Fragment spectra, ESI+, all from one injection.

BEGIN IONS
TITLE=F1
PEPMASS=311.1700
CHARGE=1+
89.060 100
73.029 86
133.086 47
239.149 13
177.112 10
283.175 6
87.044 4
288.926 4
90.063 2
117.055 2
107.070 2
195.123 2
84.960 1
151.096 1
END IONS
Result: C13H27O8+; most likely C13H26O8 as [M+H]+. No structure assigned. Estimated probability 0.98. RT 6 s.
Peak assignments: 73.029 C3H5O2+ | 89.060 C4H9O2+ | 133.086 C6H13O3+ | 177.112 C8H17O4+ | 239.149 C10H23O6+ | 283.175 C12H27O7+
Chance of each structure for C13H26O8 [M+H]+: O=COCCOCCOCCOCCOCCOCCO, p=58% | O=C(O)CCOCCOCCOCCOCCOCCO, p=3% | other, p=39%

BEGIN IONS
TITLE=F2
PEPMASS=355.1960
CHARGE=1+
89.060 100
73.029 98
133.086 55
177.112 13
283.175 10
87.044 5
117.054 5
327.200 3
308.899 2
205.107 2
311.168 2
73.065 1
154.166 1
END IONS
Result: C15H31O9+; most likely C15H30O9 as [M+H]+. No structure assigned. Class: Carboxylic acids and derivatives. Estimated probability 0.98. RT 7 s.
Peak assignments: 73.029 C3H5O2+ | 87.044 C4H7O2+ | 89.060 C4H9O2+ | 117.054 C5H9O3+ | 133.086 C6H13O3+ | 177.112 C8H17O4+ | 283.175 C12H27O7+
Chance of each structure for C15H30O9 [M+H]+: O=COCCOCCOCCOCCOCCOCCOCCO (in silico), p=22% | other, p=78%

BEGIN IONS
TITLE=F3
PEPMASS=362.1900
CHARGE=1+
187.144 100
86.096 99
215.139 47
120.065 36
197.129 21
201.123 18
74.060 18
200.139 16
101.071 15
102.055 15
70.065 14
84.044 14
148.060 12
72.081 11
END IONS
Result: C15H28N3O7+; most likely C15H27N3O7 as [M+H]+. No structure assigned. Class: Polypeptides. Estimated probability 0.98. RT 29 s.
Peak assignments: 70.065 C4H8N+ | 72.081 C4H10N+ | 74.060 C3H8NO+ | 84.044 C4H6NO+ | 86.096 C5H12N+ | 101.071 C4H9N2O+ | 102.055 C4H8NO2+ | 120.065 C4H10NO3+ | 148.060 C5H10NO4+ | 187.144 C9H19N2O2+ | 197.129 C10H17N2O2+ | 200.139 C9H18N3O2+ | 201.123 C9H17N2O3+ | 215.139 C10H19N2O3+
Chance of each structure for C15H27N3O7 [M+H]+: Leu-Thr-Glu, CC(C)CC(N)C(=O)NC(C(=O)NC(CCC(=O)O)C(=O)O)C(C)O, p=12% | Ile-Thr-Glu, CCC(C)C(N)C(=O)NC(C(=O)NC(CCC(=O)O)C(=O)O)C(C)O, p=9% | other, p=79%

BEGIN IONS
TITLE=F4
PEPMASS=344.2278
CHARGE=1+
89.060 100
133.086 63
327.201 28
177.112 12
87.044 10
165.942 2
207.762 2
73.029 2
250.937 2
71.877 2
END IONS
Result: [M+NH4]+ of C14H30O8: heptaethylene glycol, OCCOCCOCCOCCOCCOCCOCCO. Estimated probability 0.96. RT 7 s.
Peak assignments: 87.044 C4H7O2+ | 89.060 C4H9O2+ (*CCOCCO) | 133.086 C6H13O3+ (*CCOCCOCCO) | 177.112 C8H17O4+ (*CCOCCOCCOCCO) | 327.201 C14H31O8+
Chance of each structure for C14H30O8 [M+NH4]+: heptaethylene glycol, OCCOCCOCCOCCOCCOCCOCCO, p=96% | other, p=4%

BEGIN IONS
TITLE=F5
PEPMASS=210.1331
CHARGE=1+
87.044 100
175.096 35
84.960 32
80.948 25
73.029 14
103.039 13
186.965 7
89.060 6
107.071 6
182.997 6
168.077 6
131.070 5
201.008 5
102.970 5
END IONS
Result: C8H20NO5+; most likely C8H16O5 as [M+NH4]+. No structure assigned. Estimated probability 0.98. RT 12 s.
Peak assignments: 73.029 C3H5O2+ | 87.044 C4H7O2+ | 89.060 C4H9O2+ | 103.039 C4H7O3+ | 107.071 C4H11O3+ | 131.070 C6H11O3+ | 175.096 C8H15O4+
Chance of each structure for C8H16O5 [M+NH4]+: 2-[2-[2-(2-hydroxyethoxy)ethoxy]ethoxy]acetaldehyde, O=CCOCCOCCOCCO, p=9% | 2-(2-hydroxyethoxy)ethyl 4-hydroxybutanoate, O=C(CCCO)OCCOCCO, p=9% | other, p=82%

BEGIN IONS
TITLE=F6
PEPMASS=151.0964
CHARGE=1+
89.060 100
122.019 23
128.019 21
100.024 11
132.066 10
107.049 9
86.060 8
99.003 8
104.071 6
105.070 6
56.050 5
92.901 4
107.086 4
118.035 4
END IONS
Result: C6H15O4+; most likely C6H14O4 as [M+H]+. No structure assigned. Estimated probability 0.96. RT 6 s.
Peak assignments: 89.060 C4H9O2+
Chance of each structure for C6H14O4 [M+H]+: Triethylene glycol, OCCOCCOCCO, p=56% | other, p=44%

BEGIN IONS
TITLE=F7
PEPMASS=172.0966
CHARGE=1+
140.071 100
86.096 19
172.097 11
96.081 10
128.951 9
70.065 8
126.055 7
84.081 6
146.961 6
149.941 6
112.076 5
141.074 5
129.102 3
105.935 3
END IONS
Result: Composition C8H14NO3+; not identified further. Estimated probability 0.98. RT 27 s.
Peak assignments: 70.065 C4H8N+ | 84.081 C5H10N+ | 86.096 C5H12N+ | 96.081 C6H10N+ | 112.076 C6H10NO+ | 126.055 C6H8NO2+ | 140.071 C7H10NO2+ | 172.097 C8H14NO3+ (precursor)

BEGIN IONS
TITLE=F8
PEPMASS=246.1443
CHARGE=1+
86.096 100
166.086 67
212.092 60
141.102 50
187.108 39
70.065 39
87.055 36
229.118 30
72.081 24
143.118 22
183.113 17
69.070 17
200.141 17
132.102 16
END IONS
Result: C10H20N3O4+; most likely C10H19N3O4 as [M+H]+. No structure assigned. Class: Carboxylic acids and derivatives. Estimated probability 0.96. RT 26 s.
Peak assignments: 69.070 C5H9+ | 70.065 C4H8N+ | 72.081 C4H10N+ | 86.096 C5H12N+ | 87.055 C3H7N2O+ | 132.102 C6H14NO2+ | 141.102 C7H13N2O+ | 143.118 C7H15N2O+ | 166.086 C9H12NO2+ | 183.113 C9H15N2O2+ | 187.108 C8H15N2O3+ | 229.118 C10H17N2O4+
Chance of each structure for C10H19N3O4 [M+H]+: Asparaginyl-Isoleucine, CCC(C)C(NC(=O)C(N)CC(N)=O)C(=O)O, p=18% | Asn-Leu, CC(C)CC(NC(=O)C(N)CC(N)=O)C(=O)O, p=4% | other, p=78%

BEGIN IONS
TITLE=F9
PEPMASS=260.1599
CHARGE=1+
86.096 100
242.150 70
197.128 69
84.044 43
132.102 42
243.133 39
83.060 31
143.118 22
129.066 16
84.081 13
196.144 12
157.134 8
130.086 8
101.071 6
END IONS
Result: C11H22N3O4+; most likely C11H21N3O4 as [M+H]+. No structure assigned. Class: Carboxylic acids and derivatives. Estimated probability 0.99. RT 29 s.
Peak assignments: 83.060 C4H7N2+ | 84.044 C4H6NO+ | 84.081 C5H10N+ | 86.096 C5H12N+ | 101.071 C4H9N2O+ | 129.066 C5H9N2O2+ | 130.086 C6H12NO2+ | 132.102 C6H14NO2+ | 143.118 C7H15N2O+ | 157.134 C8H17N2O+ | 196.144 C10H18N3O+ | 197.128 C10H17N2O2+ | 242.150 C11H20N3O3+ | 243.133 C11H19N2O4+
Chance of each structure for C11H21N3O4 [M+H]+: Gln-Ile, CCC(C)C(NC(=O)C(N)CCC(N)=O)C(=O)O, p=10% | Gln-Leu, CC(C)CC(NC(=O)C(N)CCC(N)=O)C(=O)O, p=6% | other, p=84%

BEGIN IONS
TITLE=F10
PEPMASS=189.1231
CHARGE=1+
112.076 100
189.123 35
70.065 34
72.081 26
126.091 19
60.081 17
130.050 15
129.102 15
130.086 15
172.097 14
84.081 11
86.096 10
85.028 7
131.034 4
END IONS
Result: Composition C8H17N2O3+; not identified further. Estimated probability 1.00. RT 19 s.
Peak assignments: 60.081 C3H10N+ | 70.065 C4H8N+ | 72.081 C4H10N+ | 84.081 C5H10N+ | 85.028 C4H5O2+ | 86.096 C5H12N+ | 112.076 C6H10NO+ | 126.091 C7H12NO+ | 129.102 C6H13N2O+ | 130.050 C5H8NO3+ | 130.086 C6H12NO2+ | 172.097 C8H14NO3+ | 189.123 C8H17N2O3+ (precursor)

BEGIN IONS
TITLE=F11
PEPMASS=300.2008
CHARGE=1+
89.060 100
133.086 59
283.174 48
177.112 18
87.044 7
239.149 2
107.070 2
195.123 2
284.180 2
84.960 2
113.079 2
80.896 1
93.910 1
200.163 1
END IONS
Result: [M+NH4]+ of C12H26O7: Hexaethylene glycol, OCCOCCOCCOCCOCCOCCO. Class: Organooxygen compounds. Estimated probability 0.94. RT 9 s.
Peak assignments: 87.044 C4H7O2+ | 89.060 C4H9O2+ (*CCOCCO) | 133.086 C6H13O3+ (*CCOCCOCCO) | 283.174 C12H27O7+
Chance of each structure for C12H26O7 [M+NH4]+: Hexaethylene glycol, OCCOCCOCCOCCOCCOCCO, p=94% | other, p=6%

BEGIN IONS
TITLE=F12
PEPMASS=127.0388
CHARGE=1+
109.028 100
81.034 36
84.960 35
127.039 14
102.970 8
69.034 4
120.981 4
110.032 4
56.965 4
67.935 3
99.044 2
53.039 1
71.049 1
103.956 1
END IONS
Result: Composition C6H7O3+; not identified further. Estimated probability 1.00. RT 3 s.
Peak assignments: 69.034 C4H5O+ | 81.034 C5H5O+ | 109.028 C6H5O2+ | 127.039 C6H7O3+ (precursor)

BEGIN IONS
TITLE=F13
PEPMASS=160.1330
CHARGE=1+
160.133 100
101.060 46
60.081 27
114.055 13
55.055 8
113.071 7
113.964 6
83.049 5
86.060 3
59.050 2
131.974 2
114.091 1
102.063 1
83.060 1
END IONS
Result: Composition C8H18NO2+; not identified further. Estimated probability 1.00. RT 21 s.
Peak assignments: 55.055 C4H7+ | 59.050 C3H7O+ | 60.081 C3H10N+ | 83.049 C5H7O+ | 86.060 C4H8NO+ | 101.060 C5H9O2+ | 160.133 C8H18NO2+ (precursor)

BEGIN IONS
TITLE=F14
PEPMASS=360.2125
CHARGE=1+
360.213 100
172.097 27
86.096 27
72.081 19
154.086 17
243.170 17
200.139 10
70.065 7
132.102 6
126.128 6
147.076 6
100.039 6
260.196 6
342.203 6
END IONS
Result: Composition C16H30N3O6+; not identified further. Estimated probability 0.97. RT 25 s.
Peak assignments: 70.065 C4H8N+ | 72.081 C4H10N+ | 86.096 C5H12N+ | 100.039 C4H6NO2+ | 126.128 C8H16N+ | 132.102 C6H14NO2+ | 147.076 C5H11N2O3+ | 154.086 C8H12NO2+ | 172.097 C8H14NO3+ | 200.139 C9H18N3O2+ | 243.170 C12H23N2O3+ | 260.196 C12H26N3O3+ | 342.203 C16H28N3O5+ | 360.213 C16H30N3O6+ (precursor)

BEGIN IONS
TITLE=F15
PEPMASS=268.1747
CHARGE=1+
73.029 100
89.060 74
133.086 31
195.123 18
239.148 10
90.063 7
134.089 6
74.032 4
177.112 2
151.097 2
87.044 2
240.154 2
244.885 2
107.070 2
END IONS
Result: C11H26NO6+; most likely C11H22O6 as [M+NH4]+. No structure assigned. Estimated probability 0.99. RT 5 s.
Peak assignments: 73.029 C3H5O2+ | 89.060 C4H9O2+ | 133.086 C6H13O3+ | 195.123 C8H19O5+ | 239.148 C10H23O6+
Chance of each structure for C11H22O6 [M+NH4]+: CCOCCOCCOCCOCCOC=O (in silico), p=10% | 3-[2-[2-[2-(2-hydroxyethoxy)ethoxy]ethoxy]ethoxy]propanal, O=CCCOCCOCCOCCOCCO, p=9% | 2-[2-[2-[2-(oxiran-2-ylmethoxy)ethoxy]ethoxy]ethoxy]ethanol, OCCOCCOCCOCCOCC1CO1, p=4% | other, p=77%

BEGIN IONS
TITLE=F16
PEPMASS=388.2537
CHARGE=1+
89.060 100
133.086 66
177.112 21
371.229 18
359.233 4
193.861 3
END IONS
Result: [M+NH4]+ of C16H34O9: Octaethylene glycol, OCCOCCOCCOCCOCCOCCOCCOCCO. Class: Organooxygen compounds. Estimated probability 0.90. RT 11 s.
Peak assignments: 89.060 C4H9O2+ (*CCOCCO) | 133.086 C6H13O3+ (*CCOCCOCCO) | 177.112 C8H17O4+ (*CCOCCOCCOCCO) | 371.229 C16H35O9+
Chance of each structure for C16H34O9 [M+NH4]+: Octaethylene glycol, OCCOCCOCCOCCOCCOCCOCCOCCO, p=90% | other, p=10%

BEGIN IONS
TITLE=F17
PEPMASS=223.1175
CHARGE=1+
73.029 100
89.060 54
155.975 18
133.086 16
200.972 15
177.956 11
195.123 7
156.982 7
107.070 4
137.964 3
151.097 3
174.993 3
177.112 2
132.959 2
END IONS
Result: C9H19O6+; most likely C9H18O6 as [M+H]+. No structure assigned. Estimated probability 0.92. RT 4 s.
Peak assignments: 73.029 C3H5O2+ | 89.060 C4H9O2+ | 133.086 C6H13O3+ | 195.123 C8H19O5+
Chance of each structure for C9H18O6 [M+H]+: 2-[2-[2-(2-hydroxyethoxy)ethoxy]ethoxy]ethyl formate, O=COCCOCCOCCOCCO, p=62% | other, p=38%

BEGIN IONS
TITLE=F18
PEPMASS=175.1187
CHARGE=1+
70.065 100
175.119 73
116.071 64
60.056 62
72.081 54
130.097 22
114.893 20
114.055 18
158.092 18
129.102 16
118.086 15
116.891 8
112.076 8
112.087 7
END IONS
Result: Formula C6H14N4O2, ion [M+H]+. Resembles Arginine (N=C(N)NCCCC(N)C(=O)O) but not peak for peak; possibly an isomer. Compound class: Organic acids and derivatives / Carboxylic acids and derivatives. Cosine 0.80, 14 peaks. RT 16 s.
Peak assignments: 70.065 C4H8N+ | 72.081 C4H10N+ | 112.087 C5H10N3+ | 116.071 C5H10NO2+ | 130.097 C5H12N3O+ | 158.092 C6H12N3O2+ | 175.119 C6H15N4O2+ (precursor)

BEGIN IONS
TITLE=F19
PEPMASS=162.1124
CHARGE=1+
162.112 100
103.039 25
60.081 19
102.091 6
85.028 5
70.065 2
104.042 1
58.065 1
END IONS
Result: Composition C7H16NO3+; not identified further. Estimated probability 1.00. RT 15 s.
Peak assignments: 60.081 C3H10N+ | 70.065 C4H8N+ | 85.028 C4H5O2+ | 102.091 C5H12NO+ | 103.039 C4H7O3+ | 162.112 C7H16NO3+ (precursor)

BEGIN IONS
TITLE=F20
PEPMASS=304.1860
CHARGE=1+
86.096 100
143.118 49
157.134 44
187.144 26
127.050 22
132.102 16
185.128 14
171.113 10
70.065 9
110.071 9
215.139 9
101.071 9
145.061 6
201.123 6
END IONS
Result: C13H26N3O5+; most likely C13H25N3O5 as [M+H]+. No structure assigned. Estimated probability 0.94. RT 31 s.
Peak assignments: 70.065 C4H8N+ | 86.096 C5H12N+ | 101.071 C4H9N2O+ | 110.071 C5H8N3+ | 127.050 C5H7N2O2+ | 132.102 C6H14NO2+ | 143.118 C7H15N2O+ | 145.061 C5H9N2O3+ | 157.134 C8H17N2O+ | 171.113 C8H15N2O2+ | 185.128 C9H17N2O2+ | 187.144 C9H19N2O2+ | 201.123 C9H17N2O3+ | 215.139 C10H19N2O3+

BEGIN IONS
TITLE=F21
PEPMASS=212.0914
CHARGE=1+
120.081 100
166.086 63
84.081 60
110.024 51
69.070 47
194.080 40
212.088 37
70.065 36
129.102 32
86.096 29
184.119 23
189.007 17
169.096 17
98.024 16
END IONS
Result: C10H14NO4+; most likely C10H13NO4 as [M+H]+. No structure assigned. Estimated probability 0.90. RT 32 s.
Peak assignments: 69.070 C5H9+ | 70.065 C4H8N+ | 84.081 C5H10N+ | 98.024 C4H4NO2+ | 110.024 C5H4NO2+ | 120.081 C8H10N+ | 166.086 C9H12NO2+ | 194.080 C10H12NO3+

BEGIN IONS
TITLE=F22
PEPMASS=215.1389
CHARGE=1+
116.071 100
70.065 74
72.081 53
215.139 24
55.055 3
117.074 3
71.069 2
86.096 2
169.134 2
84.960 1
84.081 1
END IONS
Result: [M+H]+ of Valylproline (C10H18N2O3); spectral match. CC(C)C(N)C(=O)N1CCCC1C(=O)O. Class: Carboxylic acids and derivatives. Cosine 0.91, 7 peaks. RT 23 s.
Peak assignments: 55.055 C4H7+ | 70.065 C4H8N+ pyrrolinium (proline/pyrrolidine immonium) | 72.081 C4H10N+ valine immonium | 84.081 C5H10N+ | 86.096 C5H12N+ | 116.071 C5H10NO2+ (*N1CCCC1C(=O)O) | 215.139 C10H19N2O3+ (precursor)

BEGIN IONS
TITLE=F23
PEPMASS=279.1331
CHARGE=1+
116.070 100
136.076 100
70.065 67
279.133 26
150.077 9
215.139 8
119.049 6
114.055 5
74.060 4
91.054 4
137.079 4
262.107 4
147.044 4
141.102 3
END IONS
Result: Neutral formula C14H18N2O4 ([M+H]+); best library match tyrosyl-proline, SMILES O=C(C(N)Cc1ccc(O)cc1)N1CCCC1C(=O)O. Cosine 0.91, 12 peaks. RT 31 s.
Peak assignments: 70.065 C4H8N+ pyrrolinium (proline/pyrrolidine immonium) | 91.054 C7H7+ benzyl/tropylium | 114.055 C5H8NO2+ (*N1CCCC1C(=O)O) | 116.070 C5H10NO2+ (*N1CCCC1C(=O)O) | 119.049 C8H7O+ | 136.076 C8H10NO+ tyrosine immonium | 147.044 C9H7O2+ | 262.107 C14H16NO4+ | 279.133 C14H19N2O4+ (precursor)

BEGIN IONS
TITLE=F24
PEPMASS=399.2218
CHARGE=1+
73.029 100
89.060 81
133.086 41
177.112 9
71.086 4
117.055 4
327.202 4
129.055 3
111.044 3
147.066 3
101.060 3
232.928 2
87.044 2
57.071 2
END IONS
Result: C17H35O10+; most likely C17H34O10 as [M+H]+. No structure assigned. Estimated probability 0.93. RT 7 s.
Peak assignments: 71.086 C5H11+ | 73.029 C3H5O2+ | 89.060 C4H9O2+ | 133.086 C6H13O3+ | 177.112 C8H17O4+
Chance of each structure for C17H34O10 [M+H]+: O=COCCOCCOCCOCCOCCOCCOCCOCCO (in silico), p=17% | O=C(O)CCOCCOCCOCCOCCOCCOCCOCCO, p=15% | other, p=68%

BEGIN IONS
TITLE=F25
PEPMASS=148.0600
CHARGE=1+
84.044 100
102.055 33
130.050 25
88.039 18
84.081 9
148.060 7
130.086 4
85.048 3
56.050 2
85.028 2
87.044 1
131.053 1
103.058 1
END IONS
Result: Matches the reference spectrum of glutamic acid. Formula C5H9NO4, ion [M+H]+, structure NC(CCC(=O)O)C(=O)O. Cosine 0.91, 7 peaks. RT 18 s.
Peak assignments: 56.050 C3H6N+ | 84.044 C4H6NO+ | 85.028 C4H5O2+ | 102.055 C4H8NO2+ | 130.050 C5H8NO3+ | 148.060 C5H10NO4+ (precursor)

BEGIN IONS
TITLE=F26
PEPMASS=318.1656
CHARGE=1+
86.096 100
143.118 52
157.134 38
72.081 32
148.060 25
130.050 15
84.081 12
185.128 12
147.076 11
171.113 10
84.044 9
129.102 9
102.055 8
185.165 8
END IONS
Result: C13H24N3O6+; most likely C13H23N3O6 as [M+H]+. No structure assigned. Class: Polypeptides. Estimated probability 0.98. RT 25 s.
Peak assignments: 72.081 C4H10N+ | 84.044 C4H6NO+ | 84.081 C5H10N+ | 86.096 C5H12N+ | 102.055 C4H8NO2+ | 129.102 C6H13N2O+ | 130.050 C5H8NO3+ | 143.118 C7H15N2O+ | 147.076 C5H11N2O3+ | 148.060 C5H10NO4+ | 157.134 C8H17N2O+ | 171.113 C8H15N2O2+ | 185.128 C9H17N2O2+ | 185.165 C10H21N2O+

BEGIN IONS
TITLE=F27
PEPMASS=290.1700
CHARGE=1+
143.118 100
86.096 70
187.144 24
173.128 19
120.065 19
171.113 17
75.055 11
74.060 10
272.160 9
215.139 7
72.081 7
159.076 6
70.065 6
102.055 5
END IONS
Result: C12H24N3O5+; most likely C12H23N3O5 as [M+H]+. No structure assigned. Estimated probability 0.99. RT 30 s.
Peak assignments: 70.065 C4H8N+ | 72.081 C4H10N+ | 74.060 C3H8NO+ | 75.055 C2H7N2O+ | 86.096 C5H12N+ | 102.055 C4H8NO2+ | 120.065 C4H10NO3+ | 143.118 C7H15N2O+ | 159.076 C6H11N2O3+ | 171.113 C8H15N2O2+ | 173.128 C8H17N2O2+ | 187.144 C9H19N2O2+ | 215.139 C10H19N2O3+ | 272.160 C12H22N3O4+
Chance of each structure for C12H23N3O5 [M+H]+: Gly-Ile-Thr, CCC(C)C(NC(=O)CN)C(=O)NC(C(=O)O)C(C)O, p=23% | Gly-Leu-Thr, CC(C)CC(NC(=O)CN)C(=O)NC(C(=O)O)C(C)O, p=5% | other, p=72%

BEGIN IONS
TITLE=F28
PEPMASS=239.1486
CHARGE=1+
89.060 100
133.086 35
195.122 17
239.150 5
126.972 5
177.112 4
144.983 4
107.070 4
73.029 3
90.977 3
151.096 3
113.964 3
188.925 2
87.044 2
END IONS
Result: Composition C10H23O6+; not identified further. Possibly formed in the source. Estimated probability 1.00. RT 2 s.
Peak assignments: 89.060 C4H9O2+ | 107.070 C4H11O3+ | 133.086 C6H13O3+ | 177.112 C8H17O4+ | 195.122 C8H19O5+ | 239.150 C10H23O6+ (precursor)

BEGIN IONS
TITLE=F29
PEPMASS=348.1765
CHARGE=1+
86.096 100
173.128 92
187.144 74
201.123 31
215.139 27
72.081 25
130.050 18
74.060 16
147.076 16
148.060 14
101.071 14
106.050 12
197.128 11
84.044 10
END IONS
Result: C14H26N3O7+; most likely C14H25N3O7 as [M+H]+. No structure assigned. Estimated probability 0.96. RT 25 s.
Peak assignments: 72.081 C4H10N+ | 74.060 C3H8NO+ | 84.044 C4H6NO+ | 86.096 C5H12N+ | 101.071 C4H9N2O+ | 106.050 C3H8NO3+ | 130.050 C5H8NO3+ | 147.076 C5H11N2O3+ | 148.060 C5H10NO4+ | 173.128 C8H17N2O2+ | 187.144 C9H19N2O2+ | 197.128 C10H17N2O2+ | 201.123 C9H17N2O3+ | 215.139 C10H19N2O3+
Chance of each structure for C14H25N3O7 [M+H]+: Leu-Ser-Glu, CC(C)CC(N)C(=O)NC(CO)C(=O)NC(CCC(=O)O)C(=O)O, p=14% | other, p=86%

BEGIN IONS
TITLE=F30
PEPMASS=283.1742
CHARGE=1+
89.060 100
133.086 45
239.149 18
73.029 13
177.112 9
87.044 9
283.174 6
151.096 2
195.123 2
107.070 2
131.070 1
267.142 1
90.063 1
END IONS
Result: Neutral formula C12H26O7 ([M+H]+); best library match Hexaethylene glycol, SMILES OCCOCCOCCOCCOCCOCCO. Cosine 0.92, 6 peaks. RT 4 s.
Peak assignments: 87.044 C4H7O2+ | 89.060 C4H9O2+ (*CCOCCO) | 133.086 C6H13O3+ (*CCOCCOCCO) | 151.096 C6H15O4+ (*OCCOCCOCCO) | 177.112 C8H17O4+ (*CCOCCOCCOCCO) | 195.123 C8H19O5+ (*OCCOCCOCCOCCO) | 239.149 C10H23O6+ | 283.174 C12H27O7+ (precursor)

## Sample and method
Source given for the study: environmental samples
MS platform: Q Exactive
Preparation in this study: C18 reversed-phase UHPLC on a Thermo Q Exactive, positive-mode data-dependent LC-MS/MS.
Study design: Untargeted LC-MS/MS metabolomics of environmental samples from the Earth Microbiome Project 500 (EMP500) sample set. The runs are samples spread over plates, plus blanks, washes and standard mixes.
Sample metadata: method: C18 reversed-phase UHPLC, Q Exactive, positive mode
Dataset: EMP 500 Metabolomics
